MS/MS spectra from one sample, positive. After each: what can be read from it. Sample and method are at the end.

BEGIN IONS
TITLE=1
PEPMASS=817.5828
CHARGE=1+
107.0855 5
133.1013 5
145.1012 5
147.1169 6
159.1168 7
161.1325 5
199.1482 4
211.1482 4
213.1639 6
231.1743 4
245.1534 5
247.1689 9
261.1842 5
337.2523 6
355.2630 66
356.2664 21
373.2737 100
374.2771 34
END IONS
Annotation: Ion formula C48H81O10+; adduct and structure open. Likely class: Steroids and steroid derivatives. Confidence 1.00. RT 261 s.
Chance of each structure for C24H40O5 [2M+H]+: cholic acid, CC(CCC(=O)O)C1CCC2C3C(O)CC4CC(O)CCC4(C)C3CC(O)C12C 0.30 | none of these 0.70
Fragment ions: 373.2737 = C24H37O3+ | 355.2630 = C24H35O2+ | 337.2523 = C24H33O+ | 261.1842 = C17H25O2+ | 247.1689 = C16H23O2+ | 245.1534 = C16H21O2+ | 231.1743 = C16H23O+ | 213.1639 = C16H21+ | 211.1482 = C16H19+ | 161.1325 = C12H17+ | 159.1168 = C12H15+ | 147.1169 = C11H15+ | 145.1012 = C11H13+ | 133.1013 = C10H13+ | 107.0855 = C8H11+

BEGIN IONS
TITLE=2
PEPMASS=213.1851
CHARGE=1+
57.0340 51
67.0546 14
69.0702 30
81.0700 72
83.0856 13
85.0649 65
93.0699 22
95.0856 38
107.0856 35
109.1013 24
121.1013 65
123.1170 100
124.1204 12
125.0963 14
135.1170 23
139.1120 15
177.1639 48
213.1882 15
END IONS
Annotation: Ion C13H25O2+, likely [M+H]+ of C13H24O2; structure open. Confidence 0.89. RT 260 s.
Fragment ions: 177.1639 = C13H21+ | 139.1120 = C9H15O+ | 135.1170 = C10H15+ | 125.0963 = C8H13O+ | 123.1170 = C9H15+ | 109.1013 = C8H13+ | 107.0856 = C8H11+ | 95.0856 = C7H11+ | 93.0699 = C7H9+ | 85.0649 = C5H9O+ | 83.0856 = C6H11+ | 81.0700 = C6H9+ | 69.0702 = C5H9+ | 67.0546 = C5H7+ | 57.0340 = C3H5O+

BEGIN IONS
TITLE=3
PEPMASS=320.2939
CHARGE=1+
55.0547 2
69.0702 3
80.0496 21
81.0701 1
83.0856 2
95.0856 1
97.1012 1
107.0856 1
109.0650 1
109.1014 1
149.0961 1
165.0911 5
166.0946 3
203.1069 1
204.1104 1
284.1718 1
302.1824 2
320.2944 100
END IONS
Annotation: Ion formula C21H38NO+; adduct and structure open. Confidence 0.97. RT 262 s.
Fragment ions: 320.2944 = precursor | 149.0961 = C10H13O+ | 109.1014 = C8H13+ | 109.0650 = C7H9O+ | 107.0856 = C8H11+ | 97.1012 = C7H13+ | 95.0856 = C7H11+ | 83.0856 = C6H11+ | 81.0701 = C6H9+ | 80.0496 = C5H6N+ | 69.0702 = C5H9+ | 55.0547 = C4H7+

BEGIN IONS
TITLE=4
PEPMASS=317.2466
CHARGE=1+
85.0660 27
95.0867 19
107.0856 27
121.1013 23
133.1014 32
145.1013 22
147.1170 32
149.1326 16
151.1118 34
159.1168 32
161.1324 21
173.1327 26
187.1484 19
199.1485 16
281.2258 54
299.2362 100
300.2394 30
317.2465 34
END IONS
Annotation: Level 3: C21H32O2 | [M+H]+ | pregnenolone or isomer | CC(=O)C1CCC2C3CC=C4CC(O)CCC4(C)C3CCC12C. Belongs to Lipids and lipid-like molecules / Steroids and steroid derivatives. RT 255 s.
Fragment ions: 317.2465 = precursor | 299.2362 = C21H31O+ | 281.2258 = C21H29+ | 199.1485 = C15H19+ | 187.1484 = C14H19+ | 173.1327 = C13H17+ | 161.1324 = C12H17+ | 159.1168 = C12H15+ | 151.1118 = C10H15O+ | 149.1326 = C11H17+ | 147.1170 = C11H15+ | 145.1013 = C11H13+ | 133.1014 = C10H13+ | 107.0856 = C8H11+ | 95.0867 = C7H11+ | 85.0660 = C5H9O+

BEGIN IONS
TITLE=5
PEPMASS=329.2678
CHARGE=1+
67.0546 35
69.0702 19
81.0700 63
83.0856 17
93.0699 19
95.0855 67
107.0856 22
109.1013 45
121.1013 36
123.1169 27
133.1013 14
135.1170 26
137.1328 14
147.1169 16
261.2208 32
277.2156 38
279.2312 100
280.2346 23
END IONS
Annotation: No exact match. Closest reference: FA 18:1;O methyl ester ([M+H-H2O]+ 295.2632), shifted by +34.0055 (+H2O2). Ion formula C19H37O4+. Treat the relationship as a lead only. RT 268 s.
Fragment ions: 279.2312 = C18H31O2+ | 147.1169 = C11H15+ | 137.1328 = C10H17+ | 135.1170 = C10H15+ | 133.1013 = C10H13+ | 123.1169 = C9H15+ | 109.1013 = C8H13+ | 107.0856 = C8H11+ | 95.0855 = C7H11+ | 93.0699 = C7H9+ | 83.0856 = C6H11+ | 81.0700 = C6H9+ | 69.0702 = C5H9+ | 67.0546 = C5H7+

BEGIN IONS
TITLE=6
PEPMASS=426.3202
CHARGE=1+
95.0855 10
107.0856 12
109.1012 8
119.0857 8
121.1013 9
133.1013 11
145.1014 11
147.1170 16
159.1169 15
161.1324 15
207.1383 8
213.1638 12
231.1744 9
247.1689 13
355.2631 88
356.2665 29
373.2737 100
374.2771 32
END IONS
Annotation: [M+NH4]+ of C24H40O5: cholic acid, CC(CCC(=O)O)C1CCC2C3C(O)CC4CC(O)CCC4(C)C3CC(O)C12C, or an isomer much like it. Likely class: Steroids and steroid derivatives. Confidence 0.98. RT 258 s.
Chance of each structure for C24H40O5 [M+NH4]+: cholic acid, CC(CCC(=O)O)C1CCC2C3C(O)CC4CC(O)CCC4(C)C3CC(O)C12C 0.45 | Muricholic acid, CC(CCC(=O)O)C1CCC2C3C(O)C(O)C4CC(O)CCC4(C)C3CCC12C 0.10 | CC(CCC(=O)O)C1C(O)CC2C3C(O)CC4CCCCC4(C)C3CC(O)C21C 0.07 | CC(CCC(=O)O)C1CC(O)C2C3CCC4CC(O)CCC4(C)C3C(O)CC12C 0.05 | 1,3,12-Trihydroxycholan-24-oic acid, CC(CCC(=O)O)C1CCC2C3CCC4CC(O)CC(O)C4(C)C3CC(O)C12C 0.04 | none of these 0.29
Fragment ions: 373.2737 = C24H37O3+ | 355.2631 = C24H35O2+ | 231.1744 = C16H23O+ | 213.1638 = C16H21+ | 207.1383 = C13H19O2+ | 161.1324 = C12H17+ | 159.1169 = C12H15+ | 147.1170 = C11H15+ | 145.1014 = C11H13+ | 133.1013 = C10H13+ | 119.0857 = C9H11+ | 109.1012 = C8H13+ | 107.0856 = C8H11+ | 95.0855 = C7H11+

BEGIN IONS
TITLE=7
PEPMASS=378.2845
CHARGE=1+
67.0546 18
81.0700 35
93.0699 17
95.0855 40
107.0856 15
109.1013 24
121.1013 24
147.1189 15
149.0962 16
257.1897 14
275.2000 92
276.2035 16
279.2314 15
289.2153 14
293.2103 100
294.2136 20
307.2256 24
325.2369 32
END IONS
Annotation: Ion C19H40NO6+, likely [M+NH4]+ of C19H36O6; structure open. Likely class: Fatty Acyls. Confidence 0.99. RT 263 s.
Fragment ions: 325.2369 = C19H33O4+ | 307.2256 = C19H31O3+ | 293.2103 = C18H29O3+ | 289.2153 = C19H29O2+ | 279.2314 = C18H31O2+ | 275.2000 = C18H27O2+ | 149.0962 = C10H13O+ | 109.1013 = C8H13+ | 107.0856 = C8H11+ | 95.0855 = C7H11+ | 93.0699 = C7H9+ | 81.0700 = C6H9+ | 67.0546 = C5H7+

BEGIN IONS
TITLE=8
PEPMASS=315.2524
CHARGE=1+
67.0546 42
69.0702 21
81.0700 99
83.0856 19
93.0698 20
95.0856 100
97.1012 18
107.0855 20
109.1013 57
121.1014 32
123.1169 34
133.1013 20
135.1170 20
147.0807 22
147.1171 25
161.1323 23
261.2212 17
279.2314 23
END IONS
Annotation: Ion C18H35O4+, likely [M+H]+ of C18H34O4; structure open. Confidence 0.79. RT 263 s.
Chance of each structure for C18H34O4 [M+H]+: 18-hydroxy-(9,10)-epoxy-octadecanoate, O=C(O)CCCCCCCC1OC1CCCCCCCCO 0.10 | none of these 0.90
Fragment ions: 279.2314 = C18H31O2+ | 261.2212 = C18H29O+ | 161.1323 = C12H17+ | 147.1171 = C11H15+ | 147.0807 = C10H11O+ | 135.1170 = C10H15+ | 133.1013 = C10H13+ | 123.1169 = C9H15+ | 109.1013 = C8H13+ | 107.0855 = C8H11+ | 97.1012 = C7H13+ | 95.0856 = C7H11+ | 93.0698 = C7H9+ | 83.0856 = C6H11+ | 81.0700 = C6H9+ | 69.0702 = C5H9+ | 67.0546 = C5H7+

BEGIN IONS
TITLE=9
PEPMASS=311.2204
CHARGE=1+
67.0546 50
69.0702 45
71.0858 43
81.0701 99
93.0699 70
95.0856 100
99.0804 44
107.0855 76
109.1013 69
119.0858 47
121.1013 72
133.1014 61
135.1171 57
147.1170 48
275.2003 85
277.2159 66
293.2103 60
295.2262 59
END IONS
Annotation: Formula only (level 4): ion C18H31O4+; adduct uncertain. RT 264 s.
Fragment ions: 293.2103 = C18H29O3+ | 275.2003 = C18H27O2+ | 147.1170 = C11H15+ | 135.1171 = C10H15+ | 133.1014 = C10H13+ | 119.0858 = C9H11+ | 109.1013 = C8H13+ | 107.0855 = C8H11+ | 99.0804 = C6H11O+ | 95.0856 = C7H11+ | 93.0699 = C7H9+ | 81.0701 = C6H9+ | 71.0858 = C5H11+ | 69.0702 = C5H9+ | 67.0546 = C5H7+

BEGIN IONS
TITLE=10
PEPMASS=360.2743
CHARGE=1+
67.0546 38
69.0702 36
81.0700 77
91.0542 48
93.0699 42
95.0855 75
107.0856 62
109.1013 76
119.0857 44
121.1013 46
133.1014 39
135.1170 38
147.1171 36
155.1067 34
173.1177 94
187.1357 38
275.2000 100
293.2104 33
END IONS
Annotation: Ion formula C19H38NO5+; adduct and structure open. Confidence 1.00. RT 259 s.
Fragment ions: 293.2104 = C18H29O3+ | 275.2000 = C18H27O2+ | 187.1357 = C13H17N+• | 173.1177 = C9H17O3+ | 155.1067 = C9H15O2+ | 147.1171 = C11H15+ | 135.1170 = C10H15+ | 133.1014 = C10H13+ | 119.0857 = C9H11+ | 109.1013 = C8H13+ | 107.0856 = C8H11+ | 95.0855 = C7H11+ | 93.0699 = C7H9+ | 91.0542 = C7H7+ | 81.0700 = C6H9+ | 69.0702 = C5H9+ | 67.0546 = C5H7+

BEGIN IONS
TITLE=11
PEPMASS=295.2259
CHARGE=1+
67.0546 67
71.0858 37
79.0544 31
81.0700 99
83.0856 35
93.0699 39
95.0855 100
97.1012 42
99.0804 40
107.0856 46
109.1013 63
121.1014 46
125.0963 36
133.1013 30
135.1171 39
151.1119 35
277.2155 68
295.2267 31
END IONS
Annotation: Ion formula C18H31O3+; adduct and structure open. Confidence 1.00. Possibly an in-source product of scan 9. RT 264 s.
Fragment ions: 295.2267 = precursor | 277.2155 = C18H29O2+ | 151.1119 = C10H15O+ | 135.1171 = C10H15+ | 133.1013 = C10H13+ | 125.0963 = C8H13O+ | 109.1013 = C8H13+ | 107.0856 = C8H11+ | 99.0804 = C6H11O+ | 97.1012 = C7H13+ | 95.0855 = C7H11+ | 93.0699 = C7H9+ | 83.0856 = C6H11+ | 81.0700 = C6H9+ | 79.0544 = C6H7+ | 71.0858 = C5H11+ | 67.0546 = C5H7+

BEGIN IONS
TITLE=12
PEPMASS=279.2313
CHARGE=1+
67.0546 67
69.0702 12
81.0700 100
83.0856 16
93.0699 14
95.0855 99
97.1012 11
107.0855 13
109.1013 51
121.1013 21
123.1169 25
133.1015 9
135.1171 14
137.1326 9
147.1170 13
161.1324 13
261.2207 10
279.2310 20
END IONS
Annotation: Ion formula C18H31O2+; adduct and structure open. Likely class: Fatty Acyls. Confidence 1.00. RT 256 s.
Fragment ions: 279.2310 = precursor | 261.2207 = C18H29O+ | 161.1324 = C12H17+ | 147.1170 = C11H15+ | 137.1326 = C10H17+ | 135.1171 = C10H15+ | 133.1015 = C10H13+ | 123.1169 = C9H15+ | 109.1013 = C8H13+ | 107.0855 = C8H11+ | 97.1012 = C7H13+ | 95.0855 = C7H11+ | 93.0699 = C7H9+ | 83.0856 = C6H11+ | 81.0700 = C6H9+ | 69.0702 = C5H9+ | 67.0546 = C5H7+

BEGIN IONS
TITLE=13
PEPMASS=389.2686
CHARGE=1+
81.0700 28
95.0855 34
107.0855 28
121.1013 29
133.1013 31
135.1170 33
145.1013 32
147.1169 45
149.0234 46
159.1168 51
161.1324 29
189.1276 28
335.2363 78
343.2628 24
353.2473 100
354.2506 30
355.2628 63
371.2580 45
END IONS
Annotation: Ion formula C24H37O4+; adduct and structure open. Likely class: Steroids and steroid derivatives. Confidence 1.00. RT 255 s.
Chance of each structure for C24H36O4 [M+H]+: 3,7-Diketocholanic acid, CC(CCC(=O)O)C1CCC2C3C(=O)CC4CC(=O)CCC4(C)C3CCC12C 0.07 | 3,6-Diketocholanic acid, CC(CCC(=O)O)C1CCC2C3CC(=O)C4CC(=O)CCC4(C)C3CCC12C 0.04 | none of these 0.89
Fragment ions: 371.2580 = C24H35O3+ | 353.2473 = C24H33O2+ | 343.2628 = C23H35O2+ | 335.2363 = C24H31O+ | 189.1276 = C13H17O+ | 161.1324 = C12H17+ | 159.1168 = C12H15+ | 149.0234 = C8H5O3+ | 147.1169 = C11H15+ | 145.1013 = C11H13+ | 135.1170 = C10H15+ | 133.1013 = C10H13+ | 107.0855 = C8H11+ | 95.0855 = C7H11+ | 81.0700 = C6H9+

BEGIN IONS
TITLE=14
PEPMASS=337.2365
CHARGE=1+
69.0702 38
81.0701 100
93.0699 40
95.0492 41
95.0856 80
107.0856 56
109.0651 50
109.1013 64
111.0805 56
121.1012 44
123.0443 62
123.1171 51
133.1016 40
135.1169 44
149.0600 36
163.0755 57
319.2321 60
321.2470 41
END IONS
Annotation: Not annotated. RT 256 s.

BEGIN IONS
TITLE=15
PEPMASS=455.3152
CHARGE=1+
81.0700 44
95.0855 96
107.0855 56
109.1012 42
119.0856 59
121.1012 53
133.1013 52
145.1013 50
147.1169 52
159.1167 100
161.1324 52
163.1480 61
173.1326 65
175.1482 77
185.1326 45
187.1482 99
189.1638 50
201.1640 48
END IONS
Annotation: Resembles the [M+H-H2O]+ spectrum of a known compound (C=C(C)C1CCC2(C(=O)O)CCC3(C)C(CCC4C5(C)CCC(=O)C(C)(C)C5C(O)CC43C)C12, m/z 453.3363); the precursor differs by +O -CH2. Ion formula C29H43O4+. The link is tentative. RT 262 s.
Fragment ions: 201.1640 = C15H21+ | 189.1638 = C14H21+ | 187.1482 = C14H19+ | 185.1326 = C14H17+ | 175.1482 = C13H19+ | 173.1326 = C13H17+ | 163.1480 = C12H19+ | 161.1324 = C12H17+ | 159.1167 = C12H15+ | 147.1169 = C11H15+ | 145.1013 = C11H13+ | 133.1013 = C10H13+ | 119.0856 = C9H11+ | 109.1012 = C8H13+ | 107.0855 = C8H11+ | 81.0700 = C6H9+

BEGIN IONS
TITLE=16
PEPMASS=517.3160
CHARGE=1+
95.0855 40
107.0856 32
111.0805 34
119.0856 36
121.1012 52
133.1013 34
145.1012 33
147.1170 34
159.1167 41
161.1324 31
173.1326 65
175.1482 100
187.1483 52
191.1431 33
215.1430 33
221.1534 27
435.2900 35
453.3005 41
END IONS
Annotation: Level 3: related to the [M+H]+ ion of ilexgeninA, CC1CCC2(C(=O)O)CCC3(C)C(=CCC4C5(C)CCC(O)C(C)(C(=O)O)C5CCC43C)C2C1(C)O, with +O -H2 (+13.9793 Da). That gives C30H44O7 ([M+H]+). Probably CH2 oxidized to a carbonyl; the site is not known. The link is tentative. RT 267 s.
Fragment ions: 453.3005 = C29H41O4+ | 435.2900 = C29H39O3+ | 221.1534 = C14H21O2+ | 215.1430 = C15H19O+ | 191.1431 = C13H19O+ | 187.1483 = C14H19+ | 175.1482 = C13H19+ | 173.1326 = C13H17+ | 161.1324 = C12H17+ | 159.1167 = C12H15+ | 147.1170 = C11H15+ | 145.1012 = C11H13+ | 133.1013 = C10H13+ | 119.0856 = C9H11+ | 107.0856 = C8H11+ | 95.0855 = C7H11+

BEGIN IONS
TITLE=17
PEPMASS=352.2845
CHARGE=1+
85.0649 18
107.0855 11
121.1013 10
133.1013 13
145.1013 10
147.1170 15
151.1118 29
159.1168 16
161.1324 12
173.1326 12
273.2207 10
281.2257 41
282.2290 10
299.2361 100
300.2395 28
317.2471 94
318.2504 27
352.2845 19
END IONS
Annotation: Ion formula C21H38NO3+; adduct and structure open. Likely class: Steroids and steroid derivatives. Confidence 1.00. RT 255 s.
Chance of each structure for C21H34O3 [M+NH4]+: CC(=O)C1CCC2C3CC(O)C4CC(O)CCC4(C)C3CCC12C 0.30 | 5alpha-pregnan-3alpha,11beta-diol-20-one, CC(=O)C1CCC2C3CCC4CC(O)CCC4(C)C3C(O)CC12C 0.23 | 3alpha,12alpha-Dihydroxy-5beta-pregnan-20-one, CC(=O)C1CCC2C3CCC4CC(O)CCC4(C)C3CC(O)C12C 0.05 | 3beta,14beta-dihydroxy-5beta-pregnane-20-one, CC(=O)C1CCC2(O)C3CCC4CC(O)CCC4(C)C3CCC12C 0.03 | CC(=O)C1CCC2C3C(O)CC4CC(O)CCC4(C)C3CCC12C 0.03 | none of these 0.36
Fragment ions: 352.2845 = precursor | 317.2471 = C21H33O2+ | 299.2361 = C21H31O+ | 281.2257 = C21H29+ | 273.2207 = C19H29O+ | 173.1326 = C13H17+ | 161.1324 = C12H17+ | 159.1168 = C12H15+ | 151.1118 = C10H15O+ | 147.1170 = C11H15+ | 145.1013 = C11H13+ | 133.1013 = C10H13+ | 107.0855 = C8H11+ | 85.0649 = C5H9O+

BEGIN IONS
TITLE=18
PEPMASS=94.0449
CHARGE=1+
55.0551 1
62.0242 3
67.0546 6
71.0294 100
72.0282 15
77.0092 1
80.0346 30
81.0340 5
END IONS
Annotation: Unknown. RT 259 s.

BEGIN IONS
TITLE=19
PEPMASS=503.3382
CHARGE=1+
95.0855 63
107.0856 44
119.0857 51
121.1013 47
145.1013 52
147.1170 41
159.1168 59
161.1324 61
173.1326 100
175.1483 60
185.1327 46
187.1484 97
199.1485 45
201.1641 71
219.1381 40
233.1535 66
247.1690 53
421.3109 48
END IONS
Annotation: Formula C30H46O6, ion [M+H]+. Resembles ilexgeninA (CC1CCC2(C(=O)O)CCC3(C)C(=CCC4C5(C)CCC(O)C(C)(C(=O)O)C5CCC43C)C2C1(C)O) but not peak for peak; possibly an isomer. Belongs to Lipids and lipid-like molecules > Prenol lipids. RT 264 s.
Fragment ions: 421.3109 = C29H41O2+ | 247.1690 = C16H23O2+ | 219.1381 = C14H19O2+ | 201.1641 = C15H21+ | 199.1485 = C15H19+ | 187.1484 = C14H19+ | 185.1327 = C14H17+ | 175.1483 = C13H19+ | 173.1326 = C13H17+ | 161.1324 = C12H17+ | 159.1168 = C12H15+ | 147.1170 = C11H15+ | 145.1013 = C11H13+ | 119.0857 = C9H11+ | 107.0856 = C8H11+ | 95.0855 = C7H11+

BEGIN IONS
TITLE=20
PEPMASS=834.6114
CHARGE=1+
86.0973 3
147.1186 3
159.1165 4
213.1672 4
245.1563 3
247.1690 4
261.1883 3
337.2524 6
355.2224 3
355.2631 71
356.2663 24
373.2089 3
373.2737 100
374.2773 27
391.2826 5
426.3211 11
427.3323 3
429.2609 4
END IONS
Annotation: Ion formula probably C48H84NO10+. Confidence 0.62. RT 262 s.
Fragment ions: 426.3211 = C24H44NO5+ | 391.2826 = C24H39O4+ | 373.2737 = C24H37O3+ | 355.2631 = C24H35O2+ | 337.2524 = C24H33O+

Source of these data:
Source: Mus musculus
Instrument: Q-Exactive
Preparation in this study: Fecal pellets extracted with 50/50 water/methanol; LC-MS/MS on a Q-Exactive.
Time: collection 1
Cage: 3
Latitude and longitude as deposited: 32.84 N, 117.26 W
Medium: high-fat diet
Genotype: LDLR knockout
Setting: On counter
Dose: 8 weeks
Extract: 50/50 water/methanol
Treatment: room air control
Material: feces
Dataset: Mouse Fecal Metabolites
Accession: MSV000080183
